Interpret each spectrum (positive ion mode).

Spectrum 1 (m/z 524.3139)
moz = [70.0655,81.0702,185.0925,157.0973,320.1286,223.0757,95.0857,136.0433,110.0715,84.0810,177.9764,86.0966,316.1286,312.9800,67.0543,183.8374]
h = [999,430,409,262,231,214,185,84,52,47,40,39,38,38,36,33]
C27H46N3O5S+; most likely C27H45N3O5S as [M+H]+. No structure assigned. RT 334 s.
Annotated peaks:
  m/z 70.0655 C4H8N+
  m/z 81.0702 C6H9+
  m/z 84.0810 C5H10N+
  m/z 95.0857 C7H11+
  m/z 110.0715 C5H8N3+
  m/z 136.0433 C4H10NO2S+
  m/z 157.0973 C7H13N2O2+
  m/z 185.0925 C8H13N2O3+
  m/z 320.1286 C12H22N3O5S+

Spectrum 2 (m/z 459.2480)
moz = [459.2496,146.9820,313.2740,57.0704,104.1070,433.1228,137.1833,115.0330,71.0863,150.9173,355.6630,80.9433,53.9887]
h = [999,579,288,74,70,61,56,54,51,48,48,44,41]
Ion formula C21H41NaO7P+; adduct and structure open. This ion alone may not settle the call. RT 375 s.
Annotated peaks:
  m/z 57.0704 C4H9+
  m/z 71.0863 C5H11+
  m/z 146.9820 C2H5NaO4P+
  m/z 313.2740 C19H37O3+
  m/z 459.2496 C21H41NaO7P+ precursor

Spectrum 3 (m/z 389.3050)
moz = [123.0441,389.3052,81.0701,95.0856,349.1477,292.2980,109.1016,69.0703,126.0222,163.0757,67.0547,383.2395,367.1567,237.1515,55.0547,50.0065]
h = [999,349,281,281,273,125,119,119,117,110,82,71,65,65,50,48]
Ion formula C25H41O3+; adduct and structure open. RT 391 s.
Possible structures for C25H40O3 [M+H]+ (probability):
  1-(3,5-dihydroxyphenyl)nonadec-10-en-2-one, CCCCCCCCC=CCCCCCCCC(=O)Cc1cc(O)cc(O)c1: 0.13
  other: 0.87
Annotated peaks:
  m/z 55.0547 C4H7+
  m/z 67.0547 C5H7+
  m/z 69.0703 C5H9+
  m/z 81.0701 C6H9+
  m/z 95.0856 C7H11+
  m/z 109.1016 C8H13+
  m/z 123.0441 C7H7O2+
  m/z 163.0757 C10H11O2+
  m/z 389.3052 C25H41O3+ precursor

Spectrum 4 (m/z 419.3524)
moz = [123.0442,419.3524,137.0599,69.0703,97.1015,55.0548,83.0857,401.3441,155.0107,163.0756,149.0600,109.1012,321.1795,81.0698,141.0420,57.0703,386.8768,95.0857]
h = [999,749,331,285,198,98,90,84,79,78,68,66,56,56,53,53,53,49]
Ion formula C27H47O3+; adduct and structure open. RT 438 s.
Possible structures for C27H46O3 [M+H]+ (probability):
  1-(3,5-dihydroxyphenyl)henicosan-2-one, CCCCCCCCCCCCCCCCCCCC(=O)Cc1cc(O)cc(O)c1: 0.05
  2-(21-hydroxyhenicos-1-enyl)benzene-1,3-diol, OCCCCCCCCCCCCCCCCCCCC=Cc1c(O)cccc1O: 0.03
  OCCCCCCC=CCCCCCCCCCCCCCc1cc(O)cc(O)c1 (in silico): 0.03
  other: 0.89
Annotated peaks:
  m/z 55.0548 C4H7+
  m/z 57.0703 C4H9+
  m/z 69.0703 C5H9+
  m/z 81.0698 C6H9+
  m/z 83.0857 C6H11+
  m/z 95.0857 C7H11+
  m/z 97.1015 C7H13+
  m/z 109.1012 C8H13+
  m/z 123.0442 C7H7O2+
  m/z 137.0599 C8H9O2+
  m/z 149.0600 C9H9O2+
  m/z 163.0756 C10H11O2+
  m/z 419.3524 C27H47O3+ precursor

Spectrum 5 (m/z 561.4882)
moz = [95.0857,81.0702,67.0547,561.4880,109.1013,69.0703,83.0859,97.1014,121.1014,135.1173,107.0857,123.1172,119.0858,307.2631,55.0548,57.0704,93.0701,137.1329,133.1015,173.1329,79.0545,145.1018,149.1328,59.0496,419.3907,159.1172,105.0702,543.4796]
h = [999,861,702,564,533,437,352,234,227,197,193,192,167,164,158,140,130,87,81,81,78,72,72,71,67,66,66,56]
Ion formula C36H65O4+; adduct and structure open. RT 478 s.
Annotated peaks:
  m/z 55.0548 C4H7+
  m/z 57.0704 C4H9+
  m/z 59.0496 C3H7O+
  m/z 67.0547 C5H7+
  m/z 69.0703 C5H9+
  m/z 79.0545 C6H7+
  m/z 81.0702 C6H9+
  m/z 83.0859 C6H11+
  m/z 93.0701 C7H9+
  m/z 95.0857 C7H11+
  m/z 97.1014 C7H13+
  m/z 105.0702 C8H9+
  m/z 107.0857 C8H11+
  m/z 109.1013 C8H13+
  m/z 119.0858 C9H11+
  m/z 121.1014 C9H13+
  m/z 123.1172 C9H15+
  m/z 133.1015 C10H13+
  m/z 135.1173 C10H15+
  m/z 137.1329 C10H17+
  m/z 145.1018 C11H13+
  m/z 149.1328 C11H17+
  m/z 159.1172 C12H15+
  m/z 173.1329 C13H17+
  m/z 307.2631 C20H35O2+
  m/z 543.4796 C36H63O3+
  m/z 561.4880 C36H65O4+ precursor

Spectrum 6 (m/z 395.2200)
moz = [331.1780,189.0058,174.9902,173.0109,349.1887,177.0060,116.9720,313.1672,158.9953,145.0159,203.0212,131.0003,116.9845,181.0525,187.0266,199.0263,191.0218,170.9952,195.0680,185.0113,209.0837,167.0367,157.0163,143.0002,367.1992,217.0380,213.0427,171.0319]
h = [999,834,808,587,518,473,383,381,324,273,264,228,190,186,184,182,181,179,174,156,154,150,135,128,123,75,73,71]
Not annotated. RT 494 s.

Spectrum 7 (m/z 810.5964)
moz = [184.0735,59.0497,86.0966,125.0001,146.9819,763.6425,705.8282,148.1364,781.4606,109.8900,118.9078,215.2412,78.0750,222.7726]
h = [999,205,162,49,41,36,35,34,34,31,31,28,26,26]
C46H85NO8P+; most likely C46H84NO8P as [M+H]+. No structure assigned. Class: Glycerophospholipids. RT 536 s.
Annotated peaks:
  m/z 59.0497 C3H7O+
  m/z 86.0966 C5H12N+
  m/z 125.0001 C2H6O4P+
  m/z 184.0735 C5H15NO4P+

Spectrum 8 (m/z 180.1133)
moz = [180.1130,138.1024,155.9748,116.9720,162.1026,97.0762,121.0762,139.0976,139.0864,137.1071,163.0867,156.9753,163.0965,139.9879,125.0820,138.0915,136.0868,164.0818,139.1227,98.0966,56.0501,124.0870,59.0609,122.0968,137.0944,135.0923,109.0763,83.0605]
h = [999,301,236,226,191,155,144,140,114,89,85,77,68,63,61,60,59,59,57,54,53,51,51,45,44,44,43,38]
Ion formula C9H14N3O+; adduct and structure open. RT 706 s.
Annotated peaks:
  m/z 56.0501 C3H6N+
  m/z 59.0609 C2H7N2+
  m/z 83.0605 C4H7N2+
  m/z 97.0762 C5H9N2+
  m/z 98.0966 C6H12N+
  m/z 109.0763 C6H9N2+
  m/z 121.0762 C7H9N2+
  m/z 122.0968 C8H12N+
  m/z 124.0870 C6H10N3+
  m/z 135.0923 C8H11N2+
  m/z 136.0868 C7H10N3+
  m/z 137.0944 C7H11N3+•
  m/z 137.1071 C8H13N2+
  m/z 138.0915 C8H12NO+
  m/z 138.1024 C7H12N3+
  m/z 139.0864 C7H11N2O+
  m/z 162.1026 C9H12N3+
  m/z 163.0867 C9H11N2O+
  m/z 164.0818 C8H10N3O+
  m/z 180.1130 C9H14N3O+ precursor

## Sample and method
Species: Mus musculus
Instrument: Q Exactive
This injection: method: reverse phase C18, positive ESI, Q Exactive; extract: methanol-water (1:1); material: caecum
Title: ABX 3D Mouse Plates 1-16
Repository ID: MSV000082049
